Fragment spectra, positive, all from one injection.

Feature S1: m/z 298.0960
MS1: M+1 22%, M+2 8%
- low (up to 8%): 75.021	97.024
- mid (8 to 33%): 61.009 [C2H5S+]	166.073 [C6H8N5O+]
- high (over 33%): 136.061 [C5H6N5+ protonated adenine]
Result: Best structure, with high confidence: 5'-methylthioadenosine, CSCC1OC(n2cnc3c(N)ncnc32)C(O)C1O (C11H15N5O3S, [M+H]+). Class: 5'-deoxyribonucleosides. Observed at 227 s.
Candidates for C11H15N5O3S [M+H]+, with the chance of each: 5'-methylthioadenosine, CSCC1OC(n2cnc3c(N)ncnc32)C(O)C1O, p=0.94 | none of these, p=0.06

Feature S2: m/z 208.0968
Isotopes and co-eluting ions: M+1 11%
- low (up to 8%): 107.053	68.047	74.018	109.067	144.058
- mid (8 to 33%): 98.060 [C5H8NO+]	144.068
- high (over 33%): 91.054 [C7H7+]	136.077	119.046
Result: The ion is C11H14NO3+. Observed at 220 s.

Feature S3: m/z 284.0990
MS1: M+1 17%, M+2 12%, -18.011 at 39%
- low (up to 8%): 74.059 [C3H8NO+]	84.043 [C4H6NO+]	144.044	163.041	266.066	266.091
- mid (8 to 33%): 86.096	71.011	137.059
- high (over 33%): 136.064
Result: C10H14N5O5+; most likely C10H13N5O5 as [M+H]+. No structure assigned. Observed at 225 s.

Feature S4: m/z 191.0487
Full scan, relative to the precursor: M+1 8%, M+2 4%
- low (up to 8%): 58.994 [C2H3S+]	76.020 [C2H6NS+]	44.050	61.010
- high (over 33%): 88.022 [C3H6NS+]
Result: C6H11N2O3S+; most likely C6H10N2O3S as [M+H]+. No structure assigned. Class: Carboxylic acids and derivatives. Observed at 230 s.
Candidates for C6H10N2O3S [M+H]+, with the chance of each: 2-[[(4R)-1,3-thiazolidine-4-carbonyl]amino]acetic acid, O=C(O)CNC(=O)C1CSCN1 (in silico), p=0.19 | none of these, p=0.81

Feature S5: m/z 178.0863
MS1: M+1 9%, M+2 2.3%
- low (up to 8%): 88.020	43.019 [C2H3O+]	58.995	61.010	73.027	84.046
- mid (8 to 33%): 119.049 [C8H7O+ (C2H5NO lost)]	136.077	114.039
- high (over 33%): 91.054 [C7H7+ (C3H5NO2 lost)]
Result: The ion is C10H12NO2+. Observed at 220 s.

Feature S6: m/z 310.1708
- high (over 33%): 101.060 [C5H9O2+]	110.061	150.049	239.123
Result: C13H25N3NaO4+; most likely C13H25N3O4 as [M+Na]+. No structure assigned. Another ion of the same compound would help confirm this. Observed at 235 s.

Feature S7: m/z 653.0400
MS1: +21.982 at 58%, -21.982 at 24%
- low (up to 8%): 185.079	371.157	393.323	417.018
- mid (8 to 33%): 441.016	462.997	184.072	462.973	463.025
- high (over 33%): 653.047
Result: Not annotated. Observed at 232 s.

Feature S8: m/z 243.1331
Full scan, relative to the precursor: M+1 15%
- low (up to 8%): 69.070 [C5H9+]	56.050 [C3H6N+]	129.059	197.135
- mid (8 to 33%): 132.102 [C6H14NO2+]
- high (over 33%): 84.045 [C4H6NO+]	86.095 [C5H12N+]
Result: The ion is C11H19N2O4+. Class: Carboxylic acids and derivatives. Observed at 223 s.

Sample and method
Organism or sample type: Homo sapiens
Acquired on: ABI Sciex 6600 TripleTOF
Strain: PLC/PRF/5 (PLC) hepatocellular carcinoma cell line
Material: Cultured cells
Genotype: wild type
This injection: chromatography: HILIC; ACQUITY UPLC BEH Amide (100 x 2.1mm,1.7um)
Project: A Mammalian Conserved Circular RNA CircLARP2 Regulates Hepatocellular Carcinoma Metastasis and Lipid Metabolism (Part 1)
